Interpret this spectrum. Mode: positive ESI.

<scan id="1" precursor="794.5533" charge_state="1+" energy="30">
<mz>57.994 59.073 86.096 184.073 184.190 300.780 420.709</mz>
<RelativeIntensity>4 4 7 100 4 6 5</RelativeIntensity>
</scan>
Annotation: No confident match or formula. It comes off at 1097 s.

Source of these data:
Species: Mus musculus
Acquired on: Thermo Q Exactive Orbitrap
Material: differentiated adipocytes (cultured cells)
Strain: 3T3-L1
Treatment: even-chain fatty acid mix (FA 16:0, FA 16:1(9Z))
Dose: 100 uM
Genotype: wild type
Time: 96 h
Data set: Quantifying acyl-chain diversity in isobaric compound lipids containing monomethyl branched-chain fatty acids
